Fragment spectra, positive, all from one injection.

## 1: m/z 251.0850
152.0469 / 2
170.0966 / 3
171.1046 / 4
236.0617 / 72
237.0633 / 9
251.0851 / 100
Dansylamide, CN(C)c1cccc2c(S(N)(=O)=O)cccc12 or a close isomer (C12H14N2O2S, [M+H]+). Class: Naphthalenes. Elutes at 31.2 min.
Ranked candidates for C12H14N2O2S [M+H]+: Dansylamide, CN(C)c1cccc2c(S(N)(=O)=O)cccc12: 48%; not listed: 52%
Assigned peaks: m/z 236.0617 C11H12N2O2S+•; m/z 251.0851 C12H15N2O2S+ precursor

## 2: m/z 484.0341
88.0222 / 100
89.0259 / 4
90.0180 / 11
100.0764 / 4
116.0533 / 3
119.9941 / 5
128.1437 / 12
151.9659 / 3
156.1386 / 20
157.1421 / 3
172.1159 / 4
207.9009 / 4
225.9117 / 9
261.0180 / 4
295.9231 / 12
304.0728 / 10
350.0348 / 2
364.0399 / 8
Unassigned. Elutes at 31.2 min.

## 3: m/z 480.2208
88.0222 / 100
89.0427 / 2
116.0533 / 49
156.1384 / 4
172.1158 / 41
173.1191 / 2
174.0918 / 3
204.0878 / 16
No confident match or formula. Elutes at 31.2 min.

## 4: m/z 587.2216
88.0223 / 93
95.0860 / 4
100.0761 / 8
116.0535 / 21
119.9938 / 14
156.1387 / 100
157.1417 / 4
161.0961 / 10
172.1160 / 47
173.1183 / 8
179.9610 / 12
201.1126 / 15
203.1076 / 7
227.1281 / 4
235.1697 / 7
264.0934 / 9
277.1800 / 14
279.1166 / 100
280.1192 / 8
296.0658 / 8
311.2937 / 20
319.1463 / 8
Unknown. Elutes at 31.3 min.

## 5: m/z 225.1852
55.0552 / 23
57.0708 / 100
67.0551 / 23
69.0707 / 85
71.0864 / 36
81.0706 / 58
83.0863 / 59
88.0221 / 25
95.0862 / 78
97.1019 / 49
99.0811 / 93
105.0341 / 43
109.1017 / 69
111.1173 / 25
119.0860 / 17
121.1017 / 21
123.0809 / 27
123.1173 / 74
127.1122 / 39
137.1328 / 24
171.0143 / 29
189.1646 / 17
Ion formula C14H25O2+; adduct and structure open. Elutes at 31.3 min.
Assigned peaks: m/z 55.0552 C4H7+; m/z 57.0708 C4H9+; m/z 67.0551 C5H7+; m/z 69.0707 C5H9+; m/z 71.0864 C5H11+; m/z 81.0706 C6H9+; m/z 83.0863 C6H11+; m/z 95.0862 C7H11+; m/z 97.1019 C7H13+; m/z 99.0811 C6H11O+; m/z 109.1017 C8H13+; m/z 111.1173 C8H15+; m/z 119.0860 C9H11+; m/z 121.1017 C9H13+; m/z 123.0809 C8H11O+; m/z 123.1173 C9H15+; m/z 127.1122 C8H15O+ (loss of C6H10O); m/z 137.1328 C10H17+ (loss of C4H8O2); m/z 189.1646 C14H21+ (loss of 2 H2O)

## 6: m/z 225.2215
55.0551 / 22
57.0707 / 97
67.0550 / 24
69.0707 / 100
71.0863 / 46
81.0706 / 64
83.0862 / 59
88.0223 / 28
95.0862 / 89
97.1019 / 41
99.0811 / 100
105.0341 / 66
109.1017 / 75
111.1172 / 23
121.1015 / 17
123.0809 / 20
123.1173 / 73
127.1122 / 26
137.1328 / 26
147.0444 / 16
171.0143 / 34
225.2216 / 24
Ion formula C15H29O+; adduct and structure open. Elutes at 31.3 min.
Assigned peaks: m/z 55.0551 C4H7+; m/z 57.0707 C4H9+; m/z 67.0550 C5H7+; m/z 69.0707 C5H9+; m/z 71.0863 C5H11+; m/z 81.0706 C6H9+; m/z 83.0862 C6H11+; m/z 95.0862 C7H11+; m/z 97.1019 C7H13+; m/z 99.0811 C6H11O+; m/z 109.1017 C8H13+; m/z 111.1172 C8H15+; m/z 121.1015 C9H13+; m/z 123.1173 C9H15+; m/z 127.1122 C8H15O+ (loss of C7H14); m/z 137.1328 C10H17+ (loss of C5H12O); m/z 225.2216 C15H29O+ precursor

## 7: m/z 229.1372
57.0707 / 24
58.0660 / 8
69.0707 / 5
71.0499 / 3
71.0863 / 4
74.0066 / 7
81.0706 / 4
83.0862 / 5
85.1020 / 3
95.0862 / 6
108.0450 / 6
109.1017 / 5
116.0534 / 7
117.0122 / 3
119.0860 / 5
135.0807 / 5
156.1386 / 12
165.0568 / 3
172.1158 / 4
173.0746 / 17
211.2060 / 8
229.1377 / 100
Likely formula C11H20N2OS ([M+H]+, ion C11H21N2OS+). Elutes at 31.3 min.
Assigned peaks: m/z 57.0707 C4H9+; m/z 58.0660 C3H8N+; m/z 69.0707 C5H9+; m/z 71.0499 C4H7O+; m/z 71.0863 C5H11+; m/z 74.0066 C2H4NS+; m/z 81.0706 C6H9+; m/z 83.0862 C6H11+; m/z 85.1020 C6H13+; m/z 95.0862 C7H11+; m/z 108.0450 C6H6NO+; m/z 109.1017 C8H13+; m/z 116.0534 C5H10NS+; m/z 117.0122 C3H5N2OS+; m/z 119.0860 C9H11+; m/z 135.0807 C9H11O+ (loss of C2H10N2S); m/z 156.1386 C9H18NO+ (loss of C2H3NS); m/z 172.1158 C9H18NS+ (loss of C2H3NO); m/z 173.0746 C7H13N2OS+ (loss of C4H8); m/z 229.1377 C11H21N2OS+ precursor

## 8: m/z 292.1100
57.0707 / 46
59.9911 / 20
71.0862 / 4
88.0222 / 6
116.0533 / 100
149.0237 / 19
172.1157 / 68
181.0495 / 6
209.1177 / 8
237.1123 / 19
No annotation. Elutes at 31.3 min.

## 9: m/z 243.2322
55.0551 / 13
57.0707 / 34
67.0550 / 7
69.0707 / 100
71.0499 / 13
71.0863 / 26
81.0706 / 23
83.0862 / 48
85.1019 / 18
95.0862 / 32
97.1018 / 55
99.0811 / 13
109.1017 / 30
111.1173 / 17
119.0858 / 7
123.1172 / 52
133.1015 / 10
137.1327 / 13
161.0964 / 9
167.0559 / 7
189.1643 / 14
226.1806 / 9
Likely formula C15H30O2 ([M+H]+, ion C15H31O2+). Elutes at 31.3 min.
Assigned peaks: m/z 55.0551 C4H7+; m/z 57.0707 C4H9+; m/z 67.0550 C5H7+; m/z 69.0707 C5H9+; m/z 71.0499 C4H7O+; m/z 71.0863 C5H11+; m/z 81.0706 C6H9+; m/z 83.0862 C6H11+; m/z 85.1019 C6H13+; m/z 95.0862 C7H11+; m/z 97.1018 C7H13+; m/z 99.0811 C6H11O+; m/z 109.1017 C8H13+; m/z 111.1173 C8H15+; m/z 123.1172 C9H15+

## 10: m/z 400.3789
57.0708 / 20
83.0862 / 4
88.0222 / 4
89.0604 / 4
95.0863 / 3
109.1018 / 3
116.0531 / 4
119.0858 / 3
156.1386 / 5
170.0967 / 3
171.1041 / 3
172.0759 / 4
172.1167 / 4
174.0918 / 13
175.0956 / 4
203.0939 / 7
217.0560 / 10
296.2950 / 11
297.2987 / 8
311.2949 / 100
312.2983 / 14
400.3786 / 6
Ion formula C24H50NO3+; adduct and structure open. Elutes at 31.4 min.
Ranked candidates for C24H50NO3 [M]+: 2-hydroxyethyl-dimethyl-(2-octadecanoyloxyethyl)azanium, CCCCCCCCCCCCCCCCCC(=O)OCC[N+](C)(C)CCO: 37%; not listed: 63%
Assigned peaks: m/z 57.0708 C4H9+; m/z 156.1386 C9H18NO+; m/z 311.2949 C20H39O2+ (loss of C4H11NO); m/z 400.3786 C24H50NO3+ precursor

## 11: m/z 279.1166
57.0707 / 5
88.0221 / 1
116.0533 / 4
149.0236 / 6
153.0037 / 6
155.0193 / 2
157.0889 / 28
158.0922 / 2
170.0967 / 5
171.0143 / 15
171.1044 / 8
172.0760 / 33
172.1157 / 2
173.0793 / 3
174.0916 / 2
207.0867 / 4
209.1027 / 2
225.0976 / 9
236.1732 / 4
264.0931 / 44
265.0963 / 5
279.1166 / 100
Likely formula C14H18N2O2S ([M+H]+, ion C14H19N2O2S+). Class: Naphthalenes. Elutes at 31.5 min.
Ranked candidates for C14H18N2O2S [M+H]+: 5-(dimethylamino)-N,N-dimethylnaphthalene-1-sulfonamide, CN(C)c1cccc2c(S(=O)(=O)N(C)C)cccc12: 21%; 5-(dimethylamino)-N-ethylnaphthalene-1-sulfonamide, CCNS(=O)(=O)c1cccc2c(N(C)C)cccc12: 17%; not listed: 62%
Assigned peaks: m/z 57.0707 C4H9+; m/z 116.0533 C5H10NS+; m/z 157.0889 C11H11N+•; m/z 172.0760 C11H10NO+; m/z 264.0931 C13H16N2O2S+•; m/z 279.1166 C14H19N2O2S+ precursor

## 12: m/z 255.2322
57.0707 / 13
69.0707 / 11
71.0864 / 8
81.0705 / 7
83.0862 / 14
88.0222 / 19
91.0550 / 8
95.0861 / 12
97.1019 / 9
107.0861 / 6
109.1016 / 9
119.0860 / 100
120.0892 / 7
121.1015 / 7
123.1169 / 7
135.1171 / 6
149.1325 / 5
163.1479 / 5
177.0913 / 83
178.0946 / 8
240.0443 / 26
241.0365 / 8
Ion formula C16H31O2+; adduct and structure open. Elutes at 31.6 min.
Assigned peaks: m/z 57.0707 C4H9+; m/z 69.0707 C5H9+; m/z 71.0864 C5H11+; m/z 81.0705 C6H9+; m/z 83.0862 C6H11+; m/z 91.0550 C7H7+; m/z 95.0861 C7H11+; m/z 97.1019 C7H13+; m/z 107.0861 C8H11+; m/z 109.1016 C8H13+; m/z 119.0860 C9H11+; m/z 121.1015 C9H13+; m/z 123.1169 C9H15+; m/z 135.1171 C10H15+

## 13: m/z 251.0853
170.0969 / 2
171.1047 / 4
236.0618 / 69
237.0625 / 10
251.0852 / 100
Ion formula C12H15N2O2S+; adduct and structure open. Class: Naphthalenes. Elutes at 31.7 min.
Assigned peaks: m/z 236.0618 C11H12N2O2S+•; m/z 251.0852 C12H15N2O2S+ precursor

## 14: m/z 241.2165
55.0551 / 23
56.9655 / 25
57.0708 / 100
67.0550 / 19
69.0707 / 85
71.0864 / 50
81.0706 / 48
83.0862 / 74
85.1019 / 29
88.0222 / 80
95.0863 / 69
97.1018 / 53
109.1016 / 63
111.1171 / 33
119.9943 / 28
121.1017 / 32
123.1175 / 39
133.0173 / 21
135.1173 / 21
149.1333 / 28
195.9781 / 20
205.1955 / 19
Ion formula C15H29O2+; adduct and structure open. Elutes at 31.7 min.
Assigned peaks: m/z 55.0551 C4H7+; m/z 57.0708 C4H9+; m/z 67.0550 C5H7+; m/z 69.0707 C5H9+; m/z 71.0864 C5H11+; m/z 81.0706 C6H9+; m/z 83.0862 C6H11+; m/z 85.1019 C6H13+; m/z 95.0863 C7H11+; m/z 97.1018 C7H13+; m/z 109.1016 C8H13+; m/z 111.1171 C8H15+; m/z 121.1017 C9H13+; m/z 123.1175 C9H15+; m/z 205.1955 C15H25+ (loss of 2 H2O)

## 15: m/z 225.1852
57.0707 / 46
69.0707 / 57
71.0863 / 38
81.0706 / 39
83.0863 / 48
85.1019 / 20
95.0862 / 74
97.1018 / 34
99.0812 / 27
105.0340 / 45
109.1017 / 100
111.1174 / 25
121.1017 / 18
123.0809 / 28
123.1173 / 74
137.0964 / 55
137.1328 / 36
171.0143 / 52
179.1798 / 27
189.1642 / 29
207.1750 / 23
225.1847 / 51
Ion formula C14H25O2+; adduct and structure open. Elutes at 31.8 min.
Assigned peaks: m/z 57.0707 C4H9+; m/z 69.0707 C5H9+; m/z 71.0863 C5H11+; m/z 81.0706 C6H9+; m/z 83.0863 C6H11+; m/z 85.1019 C6H13+; m/z 95.0862 C7H11+; m/z 97.1018 C7H13+; m/z 99.0812 C6H11O+; m/z 109.1017 C8H13+; m/z 111.1174 C8H15+; m/z 121.1017 C9H13+; m/z 123.0809 C8H11O+; m/z 123.1173 C9H15+; m/z 137.0964 C9H13O+ (loss of C5H12O); m/z 137.1328 C10H17+ (loss of C4H8O2); m/z 179.1798 C13H23+ (loss of CH2O2); m/z 189.1642 C14H21+ (loss of 2 H2O); m/z 207.1750 C14H23O+ (loss of H2O); m/z 225.1847 C14H25O2+ precursor

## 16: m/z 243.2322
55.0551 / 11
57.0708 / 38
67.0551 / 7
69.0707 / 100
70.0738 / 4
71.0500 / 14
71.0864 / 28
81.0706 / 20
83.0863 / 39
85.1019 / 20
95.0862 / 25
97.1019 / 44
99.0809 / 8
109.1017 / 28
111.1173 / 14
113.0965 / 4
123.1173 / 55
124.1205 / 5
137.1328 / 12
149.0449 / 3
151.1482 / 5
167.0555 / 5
Likely formula C15H30O2 ([M+H]+, ion C15H31O2+). Elutes at 31.8 min.
Assigned peaks: m/z 55.0551 C4H7+; m/z 57.0708 C4H9+; m/z 67.0551 C5H7+; m/z 69.0707 C5H9+; m/z 71.0500 C4H7O+; m/z 71.0864 C5H11+; m/z 81.0706 C6H9+; m/z 83.0863 C6H11+; m/z 85.1019 C6H13+; m/z 95.0862 C7H11+; m/z 97.1019 C7H13+; m/z 99.0809 C6H11O+; m/z 109.1017 C8H13+; m/z 111.1173 C8H15+; m/z 123.1173 C9H15+

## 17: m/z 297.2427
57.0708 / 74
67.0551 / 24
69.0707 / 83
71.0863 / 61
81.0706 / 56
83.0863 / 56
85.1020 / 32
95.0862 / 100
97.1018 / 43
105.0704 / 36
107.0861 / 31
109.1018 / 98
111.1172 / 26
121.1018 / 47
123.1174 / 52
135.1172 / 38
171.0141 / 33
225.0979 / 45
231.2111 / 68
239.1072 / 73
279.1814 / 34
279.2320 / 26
Ion formula C18H33O3+; adduct and structure open. Elutes at 31.8 min.
Assigned peaks: m/z 57.0708 C4H9+; m/z 67.0551 C5H7+; m/z 69.0707 C5H9+; m/z 71.0863 C5H11+; m/z 81.0706 C6H9+; m/z 83.0863 C6H11+; m/z 85.1020 C6H13+; m/z 95.0862 C7H11+; m/z 97.1018 C7H13+; m/z 105.0704 C8H9+; m/z 107.0861 C8H11+; m/z 109.1018 C8H13+; m/z 111.1172 C8H15+; m/z 121.1018 C9H13+; m/z 123.1174 C9H15+; m/z 135.1172 C10H15+; m/z 231.2111 C17H27+ (loss of CH6O3)

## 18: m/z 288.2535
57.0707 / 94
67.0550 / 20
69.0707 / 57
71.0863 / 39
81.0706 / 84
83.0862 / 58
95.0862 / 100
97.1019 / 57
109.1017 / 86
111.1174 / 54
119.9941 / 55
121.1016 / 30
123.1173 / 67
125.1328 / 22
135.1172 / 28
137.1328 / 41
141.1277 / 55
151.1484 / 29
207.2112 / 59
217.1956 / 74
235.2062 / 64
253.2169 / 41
Best ion formula, uncertain: C16H34NO3+. Elutes at 31.9 min.
Assigned peaks: m/z 57.0707 C4H9+; m/z 67.0550 C5H7+; m/z 69.0707 C5H9+; m/z 71.0863 C5H11+; m/z 81.0706 C6H9+; m/z 83.0862 C6H11+; m/z 95.0862 C7H11+; m/z 97.1019 C7H13+; m/z 109.1017 C8H13+; m/z 111.1174 C8H15+; m/z 121.1016 C9H13+; m/z 123.1173 C9H15+; m/z 125.1328 C9H17+; m/z 135.1172 C10H15+; m/z 137.1328 C10H17+; m/z 141.1277 C9H17O+; m/z 151.1484 C11H19+; m/z 207.2112 C15H27+ (loss of CH7NO3); m/z 217.1956 C16H25+ (loss of H9NO3); m/z 235.2062 C16H27O+ (loss of 2 H2O + NH3); m/z 253.2169 C16H29O2+ (loss of H2O + NH3)

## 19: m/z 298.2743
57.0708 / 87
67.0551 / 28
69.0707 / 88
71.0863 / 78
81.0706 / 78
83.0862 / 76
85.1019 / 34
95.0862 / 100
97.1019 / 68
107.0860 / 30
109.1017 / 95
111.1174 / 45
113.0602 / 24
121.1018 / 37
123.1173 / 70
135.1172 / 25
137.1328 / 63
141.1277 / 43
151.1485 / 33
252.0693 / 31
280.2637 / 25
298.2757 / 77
Ion formula C18H36NO2+; adduct and structure open. Elutes at 31.9 min.
Assigned peaks: m/z 57.0708 C4H9+; m/z 67.0551 C5H7+; m/z 69.0707 C5H9+; m/z 71.0863 C5H11+; m/z 81.0706 C6H9+; m/z 83.0862 C6H11+; m/z 85.1019 C6H13+; m/z 95.0862 C7H11+; m/z 97.1019 C7H13+; m/z 107.0860 C8H11+; m/z 109.1017 C8H13+; m/z 111.1174 C8H15+; m/z 113.0602 C6H9O2+; m/z 121.1018 C9H13+; m/z 123.1173 C9H15+; m/z 135.1172 C10H15+; m/z 137.1328 C10H17+; m/z 141.1277 C9H17O+; m/z 151.1485 C11H19+; m/z 298.2757 C18H36NO2+ precursor

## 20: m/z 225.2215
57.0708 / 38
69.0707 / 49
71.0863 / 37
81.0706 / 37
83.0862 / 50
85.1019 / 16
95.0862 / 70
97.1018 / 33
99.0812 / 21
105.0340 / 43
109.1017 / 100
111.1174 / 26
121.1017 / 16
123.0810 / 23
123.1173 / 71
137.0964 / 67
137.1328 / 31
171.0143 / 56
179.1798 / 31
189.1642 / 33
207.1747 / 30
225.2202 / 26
Likely formula C15H28O ([M+H]+, ion C15H29O+). Elutes at 31.9 min.
Assigned peaks: m/z 57.0708 C4H9+; m/z 69.0707 C5H9+; m/z 71.0863 C5H11+; m/z 81.0706 C6H9+; m/z 83.0862 C6H11+; m/z 85.1019 C6H13+; m/z 95.0862 C7H11+; m/z 97.1018 C7H13+; m/z 99.0812 C6H11O+; m/z 109.1017 C8H13+; m/z 111.1174 C8H15+; m/z 121.1017 C9H13+; m/z 123.1173 C9H15+; m/z 137.1328 C10H17+ (loss of C5H12O); m/z 179.1798 C13H23+ (loss of C2H6O); m/z 225.2202 C15H29O+ precursor

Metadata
Source given for the study: environmental samples
Material: fracking fluid
Method: amino acid targeted analysis
Project: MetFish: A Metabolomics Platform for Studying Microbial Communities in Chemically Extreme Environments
